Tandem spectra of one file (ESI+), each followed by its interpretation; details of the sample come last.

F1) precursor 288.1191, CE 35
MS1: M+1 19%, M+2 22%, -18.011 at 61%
strong (>30%): 70.0659 [C4H8N+] 72.0815 [C4H10N+] 84.0451 [C4H6NO+] 86.0970 [C5H12N+] 129.1026 [C6H13N2O+] 132.0659 [C5H10NO3+] 140.0707 [C7H10NO2+] 159.0767 [C6H11N2O3+] 185.0926 [C8H13N2O3+] 213.0872 [C9H13N2O4+ (C2H5NO2 lost)]
medium (5-30%): 74.0608 [C3H8NO+] 106.0503 [C3H8NO3+] 116.0708 [C5H10NO2+] 120.0659 [C4H10NO3+] 126.0553 [C6H8NO2+] 127.0869 [C6H11N2O+] 128.1073 [C7H14NO+] 141.0658 [C6H9N2O2+] 141.1023 [C7H13N2O+] 155.0816 [C7H11N2O2+] 157.0973 [C7H13N2O2+] 167.0818 [C8H11N2O2+] 169.0608 [C7H9N2O3+] 171.0764 [C7H11N2O3+] 175.1191 177.0872 [C6H13N2O4+] 203.9367 228.1234
What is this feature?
Tentative composition C11H18N3O6+. Elutes at 4.3 min.
Candidates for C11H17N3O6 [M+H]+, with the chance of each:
  Asp-Pro-Gly, NC(CC(=O)O)C(=O)N1CCCC1C(=O)NCC(=O)O: 8%
  Pro-Asp-Gly, O=C(O)CNC(=O)C(CC(=O)O)NC(=O)C1CCCN1: 7%
  something else: 85%

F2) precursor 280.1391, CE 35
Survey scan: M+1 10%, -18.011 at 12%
strong (>30%): 149.0236 [C8H5O3+] 216.1233 [C10H18NO4+ (CH2O2 + H2O lost)] 244.1181 [C11H18NO5+ (2 H2O lost)] 262.1288 [C11H20NO6+ (H2O lost)]
medium (5-30%): 57.0707 [C4H9+] 70.0659 [C4H8N+] 72.0816 [C4H10N+] 84.0814 [C5H10N+] 116.0711 [C5H10NO2+] 118.0867 [C5H12NO2+] 120.0812 [C8H10N+] 127.0391 [C6H7O3+] 130.0865 [C6H12NO2+] 136.0759 [C8H10NO+] 143.0579 150.0270 196.0970 [C10H14NO3+ (CH8O4 lost)] 198.1128 [C10H16NO3+ (CH6O4 lost)] 234.1343 [C10H20NO5+ (CH2O2 lost)]
weak (<5%): 86.0970 97.0289 [C5H5O2+] 102.0917 110.0718 150.0916 161.0686 245.1216 263.1324 280.1386 [precursor]
What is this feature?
C11H22NO7+; most likely C11H21NO7 as [M+H]+. No structure assigned. Elutes at 4.3 min.

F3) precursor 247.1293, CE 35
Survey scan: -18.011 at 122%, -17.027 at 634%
strong (>30%): 106.0867 [C4H12NO2+] 194.0814 [C10H12NO3+ (2 H2O + NH3 lost)]
medium (5-30%): 57.0707 [C4H9+] 70.0659 [C4H8N+] 72.0816 [C4H10N+] 74.0608 [C3H8NO+] 84.0450 [C4H6NO+] 86.0607 [C4H8NO+] 86.0971 [C5H12N+] 88.0764 [C4H10NO+] 90.0556 [C3H8NO2+] 97.0289 [C5H5O2+] 98.0606 [C5H8NO+] 113.0713 [C5H9N2O+] 114.0553 [C5H8NO2+] 130.0502 [C5H8NO3+] 131.0817 [C5H11N2O2+] 146.0602 [C9H8NO+] 147.0767 [C5H11N2O3+] 159.0768 [C6H11N2O3+ (C4H8O2 lost)] 159.0919 182.0814 [C9H12NO3+ (CH7NO2 lost)] 188.0708 201.1236 [C9H17N2O3+ (CH2O2 lost)] 212.0919 [C10H14NO4+ (H2O + NH3 lost)] 225.0435 230.1029 [C10H16NO5+ (NH3 lost)] 230.1393
What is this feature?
C10H19N2O5+; most likely C10H18N2O5 as [M+H]+. No structure assigned. Elutes at 4.3 min.

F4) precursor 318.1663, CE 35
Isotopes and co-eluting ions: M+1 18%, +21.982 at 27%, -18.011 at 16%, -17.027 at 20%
strong (>30%): 86.0971 [C5H12N+] 132.1023 [C6H14NO2+] 159.0766 [C6H11N2O3+]
medium (5-30%): 70.0659 [C4H8N+] 72.0816 [C4H10N+] 84.0451 [C4H6NO+] 84.0816 [C5H10N+] 86.0608 [C4H8NO+] 110.0717 [C5H8N3+] 127.0394 [C6H7O3+] 129.1026 [C6H13N2O+] 130.0502 [C5H8NO3+] 143.1183 [C7H15N2O+] 147.0766 [C5H11N2O3+] 148.0606 [C5H10NO4+] 157.1339 [C8H17N2O+] 159.1132 [C7H15N2O2+] 171.1132 [C8H15N2O2+] 183.1130 [C9H15N2O2+] 186.1240 [C8H16N3O2+] 187.0715 [C7H11N2O4+] 199.1077 [C9H15N2O3+] 201.1235 [C9H17N2O3+] 205.0824 [C7H13N2O5+] 217.1185 [C9H17N2O4+]
weak (<5%): 141.0659 [C6H9N2O2+] 261.1056 318.1665 [precursor]
Annotation?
C13H24N3O6+; most likely C13H23N3O6 as [M+H]+. No structure assigned. Elutes at 4.3 min.

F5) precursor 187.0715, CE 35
strong (>30%): 70.0659 [C4H8N+] 84.0451 [C4H6NO+] 116.0710 [C5H10NO2+ (C2HNO2 lost)]
medium (5-30%): 76.0401 [C2H6NO2+] 187.0718 [precursor]
weak (<5%): 88.0221 99.0557 141.0661 169.0608 [C7H9N2O3+ (H2O lost)]
Identity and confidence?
The ion is C7H11N2O4+. Elutes at 4.3 min.

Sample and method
Species: Bacteroides fragilis
Instrument: Thermo Q-Exactive HF
Material: microbial cells
Strain: ATCC 25285
Method: HILIC-HRMS
Treatment: 13C-labelled inulin tracer
Time: 24 h
This injection: sample source: Bacteroides fragilis cells
Title: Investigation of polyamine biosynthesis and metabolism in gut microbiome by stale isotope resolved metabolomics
